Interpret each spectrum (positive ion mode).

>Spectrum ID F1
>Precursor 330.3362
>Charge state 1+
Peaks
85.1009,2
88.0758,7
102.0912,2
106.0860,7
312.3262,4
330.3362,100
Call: Ion formula C20H44NO2+; adduct and structure open. RT = 3.6 min.
Fragment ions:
- 330.3362 = precursor
- 312.3262 = C20H42NO+ (H2O lost)
- 85.1009 = C6H13+

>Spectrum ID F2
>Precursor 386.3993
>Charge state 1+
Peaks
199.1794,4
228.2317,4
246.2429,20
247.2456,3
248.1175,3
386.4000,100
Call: Ion formula C24H52NO2+; adduct and structure open. RT = 3.4 min.
Fragment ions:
- 386.4000 = precursor
- 246.2429 = C14H32NO2+
- 228.2317 = C14H30NO+
Chance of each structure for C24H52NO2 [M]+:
- didecyl-bis(2-hydroxyethyl)azanium, CCCCCCCCCC[N+](CCO)(CCO)CCCCCCCCCC 0.30
- something else 0.70

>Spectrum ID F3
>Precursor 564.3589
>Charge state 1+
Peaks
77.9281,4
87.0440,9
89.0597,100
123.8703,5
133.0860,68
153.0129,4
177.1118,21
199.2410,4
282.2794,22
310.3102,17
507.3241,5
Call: Ion formula C24H54NO13+; adduct and structure open. Likely class: Organooxygen compounds. RT = 3.8 min.
Fragment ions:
- 310.3102 = C20H40NO+
- 282.2794 = C18H36NO+
- 199.2410 = C14H31+
- 177.1118 = C8H17O4+
- 133.0860 = C6H13O3+
- 89.0597 = C4H9O2+
- 87.0440 = C4H7O2+

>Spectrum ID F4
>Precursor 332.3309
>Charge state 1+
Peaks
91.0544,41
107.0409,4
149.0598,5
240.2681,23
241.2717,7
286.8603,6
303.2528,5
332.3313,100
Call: Ion formula C23H42N+; adduct and structure open. Likely class: Benzene and substituted derivatives. RT = 2.6 min.
Fragment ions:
- 332.3313 = precursor
- 240.2681 = C16H34N+ (C7H8 lost)
- 91.0544 = C7H7+

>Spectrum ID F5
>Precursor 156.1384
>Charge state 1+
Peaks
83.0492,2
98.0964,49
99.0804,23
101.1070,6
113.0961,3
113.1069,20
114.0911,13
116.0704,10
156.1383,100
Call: Likely formula C9H17NO ([M+H]+, ion C9H18NO+). RT = 3.8 min.
Fragment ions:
- 156.1383 = precursor
- 114.0911 = C6H12NO+ (C3H6 lost)
- 113.0961 = C7H13O+ (C2H5N lost)
- 99.0804 = C6H11O+ (C3H7N lost)
- 98.0964 = C6H12N+ (C3H6O lost)
- 83.0492 = C5H7O+ (C4H11N lost)

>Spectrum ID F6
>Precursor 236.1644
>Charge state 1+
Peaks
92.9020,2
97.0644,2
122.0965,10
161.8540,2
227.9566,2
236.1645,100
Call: Ion formula C14H22NO2+; adduct and structure open. RT = 4.2 min.
Fragment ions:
- 236.1645 = precursor
- 122.0965 = C8H12N+
- 97.0644 = C6H9O+

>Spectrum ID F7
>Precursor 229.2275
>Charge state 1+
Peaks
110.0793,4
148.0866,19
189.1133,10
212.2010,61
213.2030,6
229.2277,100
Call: Likely formula C13H28N2O ([M+H]+, ion C13H29N2O+). RT = 4.0 min.
Fragment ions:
- 229.2277 = precursor
- 212.2010 = C13H26NO+ (NH3 lost)
Chance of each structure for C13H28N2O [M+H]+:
- N-(3-aminopropyl)decanamide, CCCCCCCCCC(=O)NCCCN 0.12
- N-(2-aminoethyl)undecanamide, CCCCCCCCCCC(=O)NCCN 0.06
- CCCCCCCNC(=O)CCCCCN (in silico) 0.03
- something else 0.79

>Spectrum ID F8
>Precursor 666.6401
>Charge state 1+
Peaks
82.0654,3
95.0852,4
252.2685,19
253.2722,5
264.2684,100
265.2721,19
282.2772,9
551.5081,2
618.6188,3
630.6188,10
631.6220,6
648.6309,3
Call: Level 3: C42H83NO4 | [M+H]+ | Cer 42:1;O3 or isomer. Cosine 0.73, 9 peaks. RT = 0.5 min.
Fragment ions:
- 648.6309 = C42H82NO3+ (H2O lost)
- 630.6188 = C42H80NO2+ (2 H2O lost)
- 618.6188 = C41H80NO2+ (CH4O2 lost)
- 264.2684 = C18H34N+
- 252.2685 = C17H34N+

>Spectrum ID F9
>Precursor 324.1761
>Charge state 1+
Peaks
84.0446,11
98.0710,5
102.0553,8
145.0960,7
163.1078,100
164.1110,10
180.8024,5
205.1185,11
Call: Ion formula probably C12H26N3O7+. Likely class: Organooxygen compounds. RT = 9.2 min.
Fragment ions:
- 205.1185 = C8H17N2O4+
- 163.1078 = C6H15N2O3+
- 102.0553 = C4H8NO2+
- 98.0710 = C4H8N3+
- 84.0446 = C4H6NO+

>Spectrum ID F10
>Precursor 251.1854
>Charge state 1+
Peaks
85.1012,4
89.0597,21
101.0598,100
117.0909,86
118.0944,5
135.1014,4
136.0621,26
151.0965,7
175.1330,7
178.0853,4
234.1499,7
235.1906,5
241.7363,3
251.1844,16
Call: Likely formula C12H26O5 ([M+H]+, ion C12H27O5+). RT = 0.5 min.
Fragment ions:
- 251.1844 = precursor
- 175.1330 = C9H19O3+ (C3H8O2 lost)
- 151.0965 = C6H15O4+
- 135.1014 = C6H15O3+
- 117.0909 = C6H13O2+
- 101.0598 = C5H9O2+
- 89.0597 = C4H9O2+
Chance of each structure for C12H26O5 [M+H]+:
- 1-(2-methoxyethoxy)-3-[3-(2-methoxyethoxy)propoxy]propane, COCCOCCCOCCCOCCOC 0.07
- Tetrapropylene glycol, CC(O)COC(C)COC(C)COC(C)CO 0.04
- something else 0.89

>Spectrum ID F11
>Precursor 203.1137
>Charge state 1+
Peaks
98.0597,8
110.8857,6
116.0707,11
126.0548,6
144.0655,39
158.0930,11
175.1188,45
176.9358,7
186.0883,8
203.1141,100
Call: Ion formula C7H15N4O3+; adduct and structure open. Likely class: Carboxylic acids and derivatives. RT = 5.5 min.
Fragment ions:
- 203.1141 = precursor
- 186.0883 = C7H12N3O3+ (NH3 lost)
- 175.1188 = C6H15N4O2+ (CO lost)
- 158.0930 = C6H12N3O2+ (CH3NO lost)
- 144.0655 = C6H10NO3+ (CH5N3 lost)
- 126.0548 = C6H8NO2+ (CH7N3O lost)
- 116.0707 = C5H10NO2+ (C2H5N3O lost)
- 98.0597 = C5H8NO+

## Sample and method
MS platform: Q Exactive
Sample metadata: method: HILIC positive DDA Q Exactive; run type: blank
Study: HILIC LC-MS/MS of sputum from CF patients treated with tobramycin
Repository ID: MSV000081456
